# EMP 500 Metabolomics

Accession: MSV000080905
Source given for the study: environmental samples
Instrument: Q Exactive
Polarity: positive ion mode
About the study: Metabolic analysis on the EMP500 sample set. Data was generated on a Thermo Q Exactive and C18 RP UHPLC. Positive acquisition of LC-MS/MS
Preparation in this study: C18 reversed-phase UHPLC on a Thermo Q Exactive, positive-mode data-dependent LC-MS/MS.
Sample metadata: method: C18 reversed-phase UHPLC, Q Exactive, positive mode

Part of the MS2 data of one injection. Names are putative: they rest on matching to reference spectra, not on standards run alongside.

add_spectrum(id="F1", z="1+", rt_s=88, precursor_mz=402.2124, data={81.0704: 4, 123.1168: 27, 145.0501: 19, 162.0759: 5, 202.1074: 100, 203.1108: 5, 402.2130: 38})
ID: C19H32NO8+; most likely C19H31NO8 as [M+H]+. No structure assigned. Likely class: Carboxylic acids and derivatives. (p = 0.98).
Structure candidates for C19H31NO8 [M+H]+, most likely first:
  22% CC1(C)CC(OC(=O)CCC(=O)O)CC(C)(C)N1CCOC(=O)CCC(=O)O (in silico)
  78% not listed
Peaks:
  m/z 81.0704 C6H9+
  m/z 123.1168 C9H15+
  m/z 145.0501 C6H9O4+
  m/z 162.0759 C6H12NO4+
  m/z 202.1074 C9H16NO4+
  m/z 402.2130 C19H32NO8+ precursor

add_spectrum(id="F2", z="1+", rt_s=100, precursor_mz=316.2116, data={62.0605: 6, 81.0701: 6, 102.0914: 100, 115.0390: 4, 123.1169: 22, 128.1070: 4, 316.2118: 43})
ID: C16H30NO5+; most likely C16H29NO5 as [M+H]+. No structure assigned. Likely class: Fatty Acyls. (p = 0.91).
Structure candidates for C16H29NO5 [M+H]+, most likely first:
  11% COC(=O)CCC(=O)OCCN1C(C)(C)CC(O)CC1(C)C
  3% CC1(C)CC(OC(=O)CCCC(=O)O)CC(C)(C)N1CCO (in silico)
  3% COC(=O)CCC(=O)OC1CC(C)(C)N(CCO)C(C)(C)C1 (in silico)
  83% not listed
Peaks:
  m/z 62.0605 C2H8NO+
  m/z 81.0701 C6H9+
  m/z 102.0914 C5H12NO+
  m/z 123.1169 C9H15+
  m/z 316.2118 C16H30NO5+ precursor

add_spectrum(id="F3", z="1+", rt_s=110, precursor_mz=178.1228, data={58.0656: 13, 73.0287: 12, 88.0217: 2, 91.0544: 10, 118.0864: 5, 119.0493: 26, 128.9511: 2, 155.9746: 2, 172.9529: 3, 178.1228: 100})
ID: Composition C11H16NO+; not identified further. (p = 1.00).
Structure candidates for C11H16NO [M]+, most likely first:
  40% trimethyl(phenacyl)azanium, C[N+](C)(C)CC(=O)c1ccccc1
  14% (2-formylphenyl)methyl-trimethylazanium, C[N+](C)(C)Cc1ccccc1C=O
  10% (3-formylphenyl)methyl-trimethylazanium, C[N+](C)(C)Cc1cccc(C=O)c1
  3% (4-formylphenyl)methyl-trimethylazanium, C[N+](C)(C)Cc1ccc(C=O)cc1
  33% not listed
Peaks:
  m/z 58.0656 C3H8N+
  m/z 91.0544 C7H7+
  m/z 119.0493 C8H7O+
  m/z 178.1228 C11H16NO+ precursor

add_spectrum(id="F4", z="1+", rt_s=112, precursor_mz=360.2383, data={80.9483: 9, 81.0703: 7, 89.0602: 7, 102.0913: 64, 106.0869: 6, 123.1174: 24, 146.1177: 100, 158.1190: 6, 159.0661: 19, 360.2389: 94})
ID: C18H34NO6+; most likely C18H33NO6 as [M+H]+. No structure assigned. (p = 0.97).
Structure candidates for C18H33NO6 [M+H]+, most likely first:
  4% COC(=O)CCC(=O)OC1CC(C)(C)N(OCC(C)(C)O)C(C)(C)C1
  3% CC(C)(O)CON1C(C)(C)CC(OC(=O)CCCC(=O)O)CC1(C)C
  3% CC1(C)CC(O)CC(C)(C)N1CCOCCOC(=O)CCCC(=O)O (in silico)
  90% not listed
Peaks:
  m/z 81.0703 C6H9+
  m/z 89.0602 C4H9O2+
  m/z 102.0913 C5H12NO+
  m/z 106.0869 C4H12NO2+
  m/z 123.1174 C9H15+
  m/z 146.1177 C7H16NO2+
  m/z 159.0661 C7H11O4+
  m/z 360.2389 C18H34NO6+ precursor

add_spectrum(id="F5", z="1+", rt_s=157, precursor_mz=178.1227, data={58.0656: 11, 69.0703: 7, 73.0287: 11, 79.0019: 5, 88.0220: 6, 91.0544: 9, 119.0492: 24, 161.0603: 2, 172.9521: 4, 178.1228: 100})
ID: Composition C11H16NO+; not identified further. (p = 1.00).
Structure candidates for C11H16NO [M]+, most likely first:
  40% trimethyl(phenacyl)azanium, C[N+](C)(C)CC(=O)c1ccccc1
  14% (2-formylphenyl)methyl-trimethylazanium, C[N+](C)(C)Cc1ccccc1C=O
  10% (3-formylphenyl)methyl-trimethylazanium, C[N+](C)(C)Cc1cccc(C=O)c1
  3% (4-formylphenyl)methyl-trimethylazanium, C[N+](C)(C)Cc1ccc(C=O)cc1
  33% not listed
Peaks:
  m/z 58.0656 C3H8N+
  m/z 69.0703 C5H9+
  m/z 91.0544 C7H7+
  m/z 119.0492 C8H7O+
  m/z 178.1228 C11H16NO+ precursor

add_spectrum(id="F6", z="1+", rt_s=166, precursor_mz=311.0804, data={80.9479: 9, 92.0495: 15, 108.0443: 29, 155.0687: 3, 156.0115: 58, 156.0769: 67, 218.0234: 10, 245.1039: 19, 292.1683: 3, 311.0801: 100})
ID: Level 2: Sulfadimethoxine | C12H14N4O4S | [M+H]+ | COc1cc(NS(=O)(=O)c2ccc(N)cc2)nc(OC)n1 Ambiguous: Sulfadoxine (COc1ncnc(NS(=O)(=O)c2ccc(N)cc2)c1OC) fits too. (Benzenoids / Benzene and substituted derivatives).
Peaks:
  m/z 92.0495 C6H6N+
  m/z 108.0443 C6H6NO+
  m/z 156.0115 C6H6NO2S+
  m/z 156.0769 C6H10N3O2+
  m/z 218.0234 C6H8N3O4S+
  m/z 245.1039 C12H13N4O2+
  m/z 311.0801 C12H15N4O4S+ precursor

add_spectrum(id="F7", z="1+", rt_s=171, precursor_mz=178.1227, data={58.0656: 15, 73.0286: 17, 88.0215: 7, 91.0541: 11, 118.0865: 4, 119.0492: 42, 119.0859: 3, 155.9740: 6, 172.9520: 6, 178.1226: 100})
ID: Composition C11H16NO+; not identified further. (p = 1.00).
Structure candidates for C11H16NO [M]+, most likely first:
  40% trimethyl(phenacyl)azanium, C[N+](C)(C)CC(=O)c1ccccc1
  14% (2-formylphenyl)methyl-trimethylazanium, C[N+](C)(C)Cc1ccccc1C=O
  10% (3-formylphenyl)methyl-trimethylazanium, C[N+](C)(C)Cc1cccc(C=O)c1
  3% (4-formylphenyl)methyl-trimethylazanium, C[N+](C)(C)Cc1ccc(C=O)cc1
  33% not listed
Peaks:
  m/z 58.0656 C3H8N+
  m/z 91.0541 C7H7+
  m/z 119.0492 C8H7O+
  m/z 119.0859 C9H11+
  m/z 178.1226 C11H16NO+ precursor

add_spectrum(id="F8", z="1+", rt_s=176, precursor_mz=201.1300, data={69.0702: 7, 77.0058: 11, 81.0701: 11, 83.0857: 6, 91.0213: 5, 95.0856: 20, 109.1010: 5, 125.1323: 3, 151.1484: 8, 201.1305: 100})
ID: Composition C11H21OS+; not identified further. (p = 0.99).
Peaks:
  m/z 69.0702 C5H9+
  m/z 77.0058 C2H5OS+
  m/z 81.0701 C6H9+
  m/z 83.0857 C6H11+
  m/z 91.0213 C3H7OS+
  m/z 95.0856 C7H11+
  m/z 109.1010 C8H13+
  m/z 125.1323 C9H17+
  m/z 151.1484 C11H19+
  m/z 201.1305 C11H21OS+ precursor

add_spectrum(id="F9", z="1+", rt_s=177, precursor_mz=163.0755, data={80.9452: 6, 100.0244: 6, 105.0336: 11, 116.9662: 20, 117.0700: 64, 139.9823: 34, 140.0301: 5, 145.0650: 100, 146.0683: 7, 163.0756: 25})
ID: C10H11O2+; most likely C10H10O2 as [M+H]+. No structure assigned. (p = 0.95).
Peaks:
  m/z 105.0336 C7H5O+
  m/z 117.0700 C9H9+
  m/z 145.0650 C10H9O+
  m/z 163.0756 C10H11O2+ precursor

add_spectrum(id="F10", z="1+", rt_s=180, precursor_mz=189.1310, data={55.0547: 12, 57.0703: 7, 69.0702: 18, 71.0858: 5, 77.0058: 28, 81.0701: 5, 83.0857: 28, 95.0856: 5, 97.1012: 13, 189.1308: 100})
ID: C10H21OS+; most likely C10H20OS as [M+H]+. No structure assigned. (p = 0.91).
Peaks:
  m/z 55.0547 C4H7+
  m/z 57.0703 C4H9+
  m/z 69.0702 C5H9+
  m/z 71.0858 C5H11+
  m/z 77.0058 C2H5OS+
  m/z 81.0701 C6H9+
  m/z 83.0857 C6H11+
  m/z 95.0856 C7H11+
  m/z 97.1012 C7H13+
  m/z 189.1308 C10H21OS+ precursor

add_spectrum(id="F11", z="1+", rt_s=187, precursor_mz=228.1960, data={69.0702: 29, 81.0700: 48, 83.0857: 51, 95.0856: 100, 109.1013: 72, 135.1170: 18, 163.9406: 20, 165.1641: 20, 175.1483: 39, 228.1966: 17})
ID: Composition C13H26NO2+; not identified further. (p = 1.00).
Peaks:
  m/z 69.0702 C5H9+
  m/z 81.0700 C6H9+
  m/z 83.0857 C6H11+
  m/z 95.0856 C7H11+
  m/z 109.1013 C8H13+
  m/z 135.1170 C10H15+
  m/z 165.1641 C12H21+
  m/z 175.1483 C13H19+
  m/z 228.1966 C13H26NO2+ precursor

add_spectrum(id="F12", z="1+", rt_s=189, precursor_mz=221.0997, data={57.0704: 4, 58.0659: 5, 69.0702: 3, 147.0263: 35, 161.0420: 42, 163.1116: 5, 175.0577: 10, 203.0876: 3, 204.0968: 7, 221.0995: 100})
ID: Composition C13H17OS+; not identified further. (p = 1.00).
Peaks:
  m/z 57.0704 C4H9+
  m/z 69.0702 C5H9+
  m/z 147.0263 C9H7S+
  m/z 161.0420 C10H9S+
  m/z 163.1116 C11H15O+
  m/z 175.0577 C11H11S+
  m/z 204.0968 C13H16S+•
  m/z 221.0995 C13H17OS+ precursor

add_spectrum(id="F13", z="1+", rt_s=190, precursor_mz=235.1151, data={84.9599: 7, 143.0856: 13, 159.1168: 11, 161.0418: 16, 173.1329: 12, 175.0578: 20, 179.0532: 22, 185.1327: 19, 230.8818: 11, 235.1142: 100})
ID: Composition C14H19OS+; not identified further. (p = 0.95).
Peaks:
  m/z 143.0856 C11H11+
  m/z 159.1168 C12H15+
  m/z 161.0418 C10H9S+
  m/z 173.1329 C13H17+
  m/z 175.0578 C11H11S+
  m/z 179.0532 C10H11OS+
  m/z 185.1327 C14H17+
  m/z 235.1142 C14H19OS+ precursor

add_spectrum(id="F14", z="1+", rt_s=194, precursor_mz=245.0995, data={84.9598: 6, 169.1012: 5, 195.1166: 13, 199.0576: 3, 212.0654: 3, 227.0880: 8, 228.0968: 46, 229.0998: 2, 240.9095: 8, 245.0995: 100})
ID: Tentative composition C15H17OS+. (p = 0.53).
Peaks:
  m/z 169.1012 C13H13+
  m/z 195.1166 C15H15+
  m/z 199.0576 C13H11S+
  m/z 227.0880 C15H15S+
  m/z 228.0968 C15H16S+•
  m/z 245.0995 C15H17OS+ precursor

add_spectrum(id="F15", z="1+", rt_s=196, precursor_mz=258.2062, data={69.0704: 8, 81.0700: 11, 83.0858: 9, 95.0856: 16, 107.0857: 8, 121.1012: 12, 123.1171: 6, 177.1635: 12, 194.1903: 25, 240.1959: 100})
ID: C14H28NO3+; most likely C14H27NO3 as [M+H]+. No structure assigned. Likely class: Fatty Acyls. (p = 0.98).
Structure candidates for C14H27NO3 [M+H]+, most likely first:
  16% 14-amino-14-oxotetradecanoic acid, NC(=O)CCCCCCCCCCCCC(=O)O (in silico)
  84% not listed
Peaks:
  m/z 69.0704 C5H9+
  m/z 81.0700 C6H9+
  m/z 83.0858 C6H11+
  m/z 95.0856 C7H11+
  m/z 107.0857 C8H11+
  m/z 121.1012 C9H13+
  m/z 123.1171 C9H15+
  m/z 177.1635 C13H21+
  m/z 194.1903 C13H24N+
  m/z 240.1959 C14H26NO2+

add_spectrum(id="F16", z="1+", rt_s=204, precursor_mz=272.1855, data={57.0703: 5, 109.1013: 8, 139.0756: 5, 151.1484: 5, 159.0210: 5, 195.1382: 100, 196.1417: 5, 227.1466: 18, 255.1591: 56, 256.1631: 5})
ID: Composition C14H26NO4+; not identified further. (p = 1.00).
Peaks:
  m/z 57.0703 C4H9+
  m/z 109.1013 C8H13+
  m/z 139.0756 C8H11O2+
  m/z 151.1484 C11H19+
  m/z 195.1382 C12H19O2+
  m/z 255.1591 C14H23O4+

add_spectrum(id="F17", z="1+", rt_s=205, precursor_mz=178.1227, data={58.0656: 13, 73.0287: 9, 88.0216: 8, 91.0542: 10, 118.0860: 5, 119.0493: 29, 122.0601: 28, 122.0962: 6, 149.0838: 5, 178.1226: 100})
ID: C11H16NO+; most likely C11H15NO as [M+H]+. No structure assigned. (p = 0.94).
Peaks:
  m/z 58.0656 C3H8N+
  m/z 91.0542 C7H7+
  m/z 119.0493 C8H7O+
  m/z 122.0601 C7H8NO+
  m/z 122.0962 C8H12N+
  m/z 149.0838 C9H11NO+•
  m/z 178.1226 C11H16NO+ precursor

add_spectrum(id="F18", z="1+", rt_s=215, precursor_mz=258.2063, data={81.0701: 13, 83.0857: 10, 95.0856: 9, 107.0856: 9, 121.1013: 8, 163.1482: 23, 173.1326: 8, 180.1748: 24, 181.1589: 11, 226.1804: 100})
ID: C14H28NO3+; most likely C14H27NO3 as [M+H]+. No structure assigned. Likely class: Fatty Acyls. (p = 0.99).
Structure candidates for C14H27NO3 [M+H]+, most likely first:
  9% COC(=O)CCCCCCCCCCCC(N)=O (in silico)
  3% 14-amino-14-oxotetradecanoic acid, NC(=O)CCCCCCCCCCCCC(=O)O (in silico)
  88% not listed
Peaks:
  m/z 81.0701 C6H9+
  m/z 83.0857 C6H11+
  m/z 95.0856 C7H11+
  m/z 107.0856 C8H11+
  m/z 121.1013 C9H13+
  m/z 163.1482 C12H19+
  m/z 173.1326 C13H17+
  m/z 180.1748 C12H22N+
  m/z 181.1589 C12H21O+
  m/z 226.1804 C13H24NO2+

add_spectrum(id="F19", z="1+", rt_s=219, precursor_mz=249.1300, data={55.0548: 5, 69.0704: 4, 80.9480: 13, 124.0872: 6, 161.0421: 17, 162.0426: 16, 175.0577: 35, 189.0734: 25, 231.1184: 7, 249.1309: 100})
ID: Composition C15H21OS+; not identified further. (p = 0.99).
Peaks:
  m/z 55.0548 C4H7+
  m/z 69.0704 C5H9+
  m/z 161.0421 C10H9S+
  m/z 175.0577 C11H11S+
  m/z 189.0734 C12H13S+
  m/z 249.1309 C15H21OS+ precursor

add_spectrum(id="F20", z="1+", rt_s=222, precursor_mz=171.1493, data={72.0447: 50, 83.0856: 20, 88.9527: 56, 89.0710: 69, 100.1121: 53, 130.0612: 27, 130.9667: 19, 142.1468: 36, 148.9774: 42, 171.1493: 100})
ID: C9H19N2O+; most likely C9H18N2O as [M+H]+. No structure assigned. (p = 0.90).
Structure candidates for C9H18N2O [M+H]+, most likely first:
  33% 3-Cyclohexyl-1,1-dimethylurea, CN(C)C(=O)NC1CCCCC1
  4% 1-Cyclohexyl-3-ethylurea, CCNC(=O)NC1CCCCC1
  63% not listed
Peaks:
  m/z 72.0447 C3H6NO+
  m/z 83.0856 C6H11+
  m/z 89.0710 C3H9N2O+
  m/z 100.1121 C6H14N+
  m/z 171.1493 C9H19N2O+ precursor
